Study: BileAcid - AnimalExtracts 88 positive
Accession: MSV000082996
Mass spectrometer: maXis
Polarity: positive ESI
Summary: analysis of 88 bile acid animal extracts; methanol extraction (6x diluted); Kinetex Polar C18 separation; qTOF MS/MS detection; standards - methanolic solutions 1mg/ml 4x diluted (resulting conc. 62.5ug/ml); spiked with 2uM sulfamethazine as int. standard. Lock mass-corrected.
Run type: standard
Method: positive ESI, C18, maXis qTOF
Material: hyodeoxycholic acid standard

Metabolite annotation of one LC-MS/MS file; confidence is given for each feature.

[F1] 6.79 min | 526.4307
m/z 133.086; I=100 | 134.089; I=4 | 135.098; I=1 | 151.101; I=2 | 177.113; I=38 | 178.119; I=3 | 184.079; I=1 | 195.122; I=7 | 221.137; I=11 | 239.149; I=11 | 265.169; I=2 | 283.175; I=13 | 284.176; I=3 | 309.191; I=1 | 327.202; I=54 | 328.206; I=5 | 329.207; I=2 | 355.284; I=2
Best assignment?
Likely formula C27H56O8 ([M+NH4]+, ion C27H60NO8+). Class: Organooxygen compounds. (p = 0.98).
Annotated peaks: 195.122: C8H19O5+; 239.149: C10H23O6+; 283.175: C12H27O7+; 327.202: C14H31O8+
Structure candidates for C27H56O8 [M+NH4]+, most likely first: 0.17 CCCCCCCCCCCCCOCCOCCOCCOCCOCCOCCOCCO; 0.09 CCCCCCCCCCCC(C)OCCOCCOCCOCCOCCOCCOCCO (in silico); 0.74 not listed

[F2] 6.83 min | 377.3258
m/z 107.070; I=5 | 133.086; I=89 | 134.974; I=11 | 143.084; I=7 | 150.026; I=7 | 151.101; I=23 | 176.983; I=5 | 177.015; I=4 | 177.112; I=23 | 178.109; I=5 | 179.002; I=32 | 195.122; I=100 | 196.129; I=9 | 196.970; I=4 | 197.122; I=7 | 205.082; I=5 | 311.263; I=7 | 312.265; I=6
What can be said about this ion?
Ion formula C21H45O5+; adduct and structure open. This ion alone may not settle the call. (p = 0.91).
Annotated peaks: 107.070: C4H11O3+; 195.122: C8H19O5+

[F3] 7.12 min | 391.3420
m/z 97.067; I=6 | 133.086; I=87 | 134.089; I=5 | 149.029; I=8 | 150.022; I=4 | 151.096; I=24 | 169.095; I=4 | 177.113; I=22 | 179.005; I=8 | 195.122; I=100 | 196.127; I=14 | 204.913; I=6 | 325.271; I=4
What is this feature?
Ion formula C22H47O5+; adduct and structure open. This ion alone may not settle the call. (p = 0.96).
Annotated peaks: 151.096: C6H15O4+; 195.122: C8H19O5+

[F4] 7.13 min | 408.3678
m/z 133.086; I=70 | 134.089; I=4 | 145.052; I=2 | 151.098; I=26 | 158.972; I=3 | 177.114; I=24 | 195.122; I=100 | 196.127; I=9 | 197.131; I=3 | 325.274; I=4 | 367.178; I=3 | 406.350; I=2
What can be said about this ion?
Likely formula C22H46O5 ([M+NH4]+, ion C22H50NO5+). Class: Organooxygen compounds. (p = 0.90).
Annotated peaks: 195.122: C8H19O5+
Structure candidates for C22H46O5 [M+NH4]+, most likely first: 0.47 2-[2-[2-(2-tetradecoxyethoxy)ethoxy]ethoxy]ethanol, CCCCCCCCCCCCCCOCCOCCOCCOCCO; 0.03 CCCCCCCCCCC(C)CCOCCOCCOCCOCCO (in silico); 0.50 not listed

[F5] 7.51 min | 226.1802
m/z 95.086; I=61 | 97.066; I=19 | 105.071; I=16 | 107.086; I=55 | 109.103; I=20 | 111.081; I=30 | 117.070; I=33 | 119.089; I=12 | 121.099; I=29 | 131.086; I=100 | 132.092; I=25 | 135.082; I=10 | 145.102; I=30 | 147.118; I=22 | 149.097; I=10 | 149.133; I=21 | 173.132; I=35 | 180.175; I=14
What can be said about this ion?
Ion formula C13H24NO2+; adduct and structure open. (p = 0.99).
Annotated peaks: 95.086: C7H11+; 105.071: C8H9+; 107.086: C8H11+; 111.081: C7H11O+; 117.070: C9H9+; 131.086: C10H11+ (loss of C3H13NO2); 145.102: C11H13+ (loss of C2H11NO2); 149.097: C10H13O+ (loss of C3H11NO); 149.133: C11H17+ (loss of C2H7NO2); 173.132: C13H17+ (loss of 2 H2O + NH3); 180.175: C12H22N+ (loss of CH2O2)

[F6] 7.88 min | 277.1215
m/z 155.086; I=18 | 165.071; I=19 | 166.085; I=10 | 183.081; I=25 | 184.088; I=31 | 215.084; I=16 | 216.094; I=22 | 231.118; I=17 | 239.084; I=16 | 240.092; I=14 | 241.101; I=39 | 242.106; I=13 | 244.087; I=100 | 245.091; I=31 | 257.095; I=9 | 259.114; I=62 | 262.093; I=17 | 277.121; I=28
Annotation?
Likely formula C19H16O2 ([M+H]+, ion C19H17O2+). (p = 0.92).
Annotated peaks: 155.086: C12H11+; 183.081: C13H11O+ (loss of C6H6O); 184.088: C13H12O+•; 216.094: C17H12+•; 241.101: C19H13+ (loss of 2 H2O); 244.087: C18H12O+•; 277.121: precursor

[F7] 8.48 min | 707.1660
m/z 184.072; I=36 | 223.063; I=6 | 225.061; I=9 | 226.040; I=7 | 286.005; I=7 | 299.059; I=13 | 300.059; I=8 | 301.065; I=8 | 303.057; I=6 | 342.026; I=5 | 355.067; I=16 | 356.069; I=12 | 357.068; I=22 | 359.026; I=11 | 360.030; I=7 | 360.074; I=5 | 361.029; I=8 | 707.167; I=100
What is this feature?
Best formula C22H35N4O20P as [M+H]+; not identified further.
Annotated peaks: 184.072: C7H10N3O3+; 300.059: C7H15N3O8P+; 360.074: C16H15N3O5P+; 707.167: precursor

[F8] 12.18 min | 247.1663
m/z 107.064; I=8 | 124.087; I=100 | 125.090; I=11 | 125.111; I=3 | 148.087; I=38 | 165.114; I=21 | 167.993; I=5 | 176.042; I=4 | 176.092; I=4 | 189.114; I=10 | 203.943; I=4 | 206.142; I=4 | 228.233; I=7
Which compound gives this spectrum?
Ion formula C12H19N6+; adduct and structure open. This ion alone may not settle the call. (p = 0.93).
Annotated peaks: 124.087: C6H10N3+; 148.087: C8H10N3+ (loss of C4H9N3); 165.114: C8H13N4+ (loss of C4H6N2); 189.114: C10H13N4+ (loss of C2H6N2)

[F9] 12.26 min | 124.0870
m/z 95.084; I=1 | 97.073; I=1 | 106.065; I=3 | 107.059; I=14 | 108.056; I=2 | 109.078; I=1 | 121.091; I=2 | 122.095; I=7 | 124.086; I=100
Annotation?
Likely formula C6H9N3 ([M+H]+, ion C6H10N3+). (p = 0.95).
Annotated peaks: 107.059: C6H7N2+ (loss of NH3); 108.056: C5H6N3+ (loss of CH4); 124.086: precursor
Structure candidates for C6H9N3 [M+H]+, most likely first: 0.13 benzene-1,3,5-triamine, Nc1cc(N)cc(N)c1; 0.12 benzene-1,2,4-triamine, Nc1ccc(N)c(N)c1; 0.05 benzene-1,2,3-triamine, Nc1cccc(N)c1N; 0.04 2-amino-4,6-dimethylpyrimidine, Cc1cc(C)nc(N)n1; 0.04 2,5-dimethylpyrimidin-4-amine, Cc1ncc(C)c(N)n1; 0.62 not listed

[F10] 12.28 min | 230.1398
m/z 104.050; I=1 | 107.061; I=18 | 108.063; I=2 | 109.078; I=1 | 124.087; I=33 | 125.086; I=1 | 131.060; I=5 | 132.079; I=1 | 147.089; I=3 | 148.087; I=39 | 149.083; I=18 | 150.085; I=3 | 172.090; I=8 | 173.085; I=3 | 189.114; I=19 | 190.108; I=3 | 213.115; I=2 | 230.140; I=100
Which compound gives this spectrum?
Ion formula C12H16N5+; adduct and structure open. (p = 1.00).
Annotated peaks: 107.061: C6H7N2+; 124.087: C6H10N3+; 131.060: C8H7N2+ (loss of C4H9N3); 148.087: C8H10N3+ (loss of C4H6N2); 149.083: C7H9N4+ (loss of C5H7N); 189.114: C10H13N4+ (loss of C2H3N); 190.108: C9H12N5+ (loss of C3H4); 230.140: precursor
